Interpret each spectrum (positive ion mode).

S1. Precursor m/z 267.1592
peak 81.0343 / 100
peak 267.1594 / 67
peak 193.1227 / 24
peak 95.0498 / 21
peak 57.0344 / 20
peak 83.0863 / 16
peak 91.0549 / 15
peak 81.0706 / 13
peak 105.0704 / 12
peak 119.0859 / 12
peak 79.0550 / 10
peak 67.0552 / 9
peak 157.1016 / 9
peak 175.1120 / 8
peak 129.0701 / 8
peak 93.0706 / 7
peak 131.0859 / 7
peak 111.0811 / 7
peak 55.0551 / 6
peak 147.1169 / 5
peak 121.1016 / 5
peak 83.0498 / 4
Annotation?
Ion formula C15H23O4+; adduct and structure open. Estimated probability 0.99. Energy setting: 27.5.
Assigned peaks: 267.1594: C15H23O4+ precursor | 193.1227: C12H17O2+ (loss of C3H6O2) | 175.1120: C12H15O+ (loss of C3H8O3) | 157.1016: C12H13+ | 147.1169: C11H15+ | 131.0859: C10H11+ | 129.0701: C10H9+ | 121.1016: C9H13+ | 119.0859: C9H11+ | 111.0811: C7H11O+ | 105.0704: C8H9+ | 95.0498: C6H7O+ | 93.0706: C7H9+ | 91.0549: C7H7+ | 83.0863: C6H11+ | 83.0498: C5H7O+ | 81.0706: C6H9+ | 81.0343: C5H5O+ | 79.0550: C6H7+ | 67.0552: C5H7+ | 57.0344: C3H5O+ | 55.0551: C4H7+

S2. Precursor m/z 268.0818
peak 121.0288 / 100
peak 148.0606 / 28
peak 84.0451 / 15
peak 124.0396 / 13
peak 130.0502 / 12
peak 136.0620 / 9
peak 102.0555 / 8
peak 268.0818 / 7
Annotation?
C12H14NO6+; most likely C12H13NO6 as [M+H]+. No structure assigned. Class: Carboxylic acids and derivatives. Estimated probability 0.98. Energy setting: 27.5.
Structure candidates for C12H13NO6 [M+H]+, most likely first: 2-[(2-hydroxybenzoyl)amino]pentanedioic acid, O=C(O)CCC(NC(=O)c1ccccc1O)C(=O)O (0.28) | 2-[(4-hydroxybenzoyl)amino]pentanedioic acid, O=C(O)CCC(NC(=O)c1ccc(O)cc1)C(=O)O (0.07) | something else (0.65)
Assigned peaks: 268.0818: C12H14NO6+ precursor | 148.0606: C5H10NO4+ | 130.0502: C5H8NO3+ | 124.0396: C6H6NO2+ | 121.0288: C7H5O2+ | 102.0555: C4H8NO2+ | 84.0451: C4H6NO+

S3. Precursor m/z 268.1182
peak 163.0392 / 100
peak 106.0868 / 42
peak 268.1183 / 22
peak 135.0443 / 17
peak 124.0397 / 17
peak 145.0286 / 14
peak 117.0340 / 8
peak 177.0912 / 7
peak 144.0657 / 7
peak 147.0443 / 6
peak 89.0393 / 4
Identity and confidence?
C13H18NO5+; most likely C13H17NO5 as [M+H]+. No structure assigned. Estimated probability 0.98. Energy setting: 27.5.
Structure candidates for C13H17NO5 [M+H]+, most likely first: CC(CO)(CO)NC(=O)C=Cc1ccc(O)c(O)c1 (in silico) (0.19) | O=C(C=Cc1ccc(O)c(O)c1)N(CCO)CCO (in silico) (0.03) | something else (0.78)
Assigned peaks: 268.1183: C13H18NO5+ precursor | 177.0912: C11H13O2+ (loss of C2H5NO3) | 163.0392: C9H7O3+ | 147.0443: C9H7O2+ | 145.0286: C9H5O2+ | 144.0657: C6H10NO3+ | 135.0443: C8H7O2+ | 124.0397: C6H6NO2+ | 117.0340: C8H5O+ | 106.0868: C4H12NO2+ | 89.0393: C7H5+

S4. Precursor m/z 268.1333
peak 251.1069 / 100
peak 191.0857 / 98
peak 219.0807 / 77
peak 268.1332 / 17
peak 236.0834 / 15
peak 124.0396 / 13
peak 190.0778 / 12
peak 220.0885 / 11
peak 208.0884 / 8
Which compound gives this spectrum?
[M+H]+ of C17H17NO2. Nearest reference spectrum 1-methoxy-5,6,6a,7-tetrahydro-4H-dibenzo[de,g]quinolin-2-ol, COc1c(O)cc2c3c1-c1ccccc1CC3NCC2; the fit is partial, so an isomer is as likely. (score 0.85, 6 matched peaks). Energy setting: 27.5.
Assigned peaks: 268.1332: C17H18NO2+ precursor | 251.1069: C17H15O2+ (loss of NH3) | 236.0834: C16H12O2+• | 220.0885: C16H12O+• | 219.0807: C16H11O+ (loss of CH7NO) | 191.0857: C15H11+ (loss of C2H7NO2) | 190.0778: C15H10+•

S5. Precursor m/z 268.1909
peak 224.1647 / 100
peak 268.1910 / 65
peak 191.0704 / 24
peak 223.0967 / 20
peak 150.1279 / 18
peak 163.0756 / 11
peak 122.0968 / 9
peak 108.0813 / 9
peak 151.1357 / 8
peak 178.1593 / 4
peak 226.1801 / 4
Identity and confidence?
Ion formula C15H26NO3+; adduct and structure open. Estimated probability 0.96. Energy setting: 27.5.
Assigned peaks: 268.1910: C15H26NO3+ precursor | 226.1801: C13H24NO2+ (loss of C2H2O) | 224.1647: C13H22NO2+ (loss of C2H4O) | 178.1593: C12H20N+ (loss of C3H6O3) | 150.1279: C10H16N+ | 122.0968: C8H12N+ | 108.0813: C7H10N+

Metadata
Species named by the depositors: Zanthoxylum armatum
Mass spectrometer: Q Exactive
Title: Reference metabolome of Zanthoxylum armatum, several tissues, redundant spectra removed
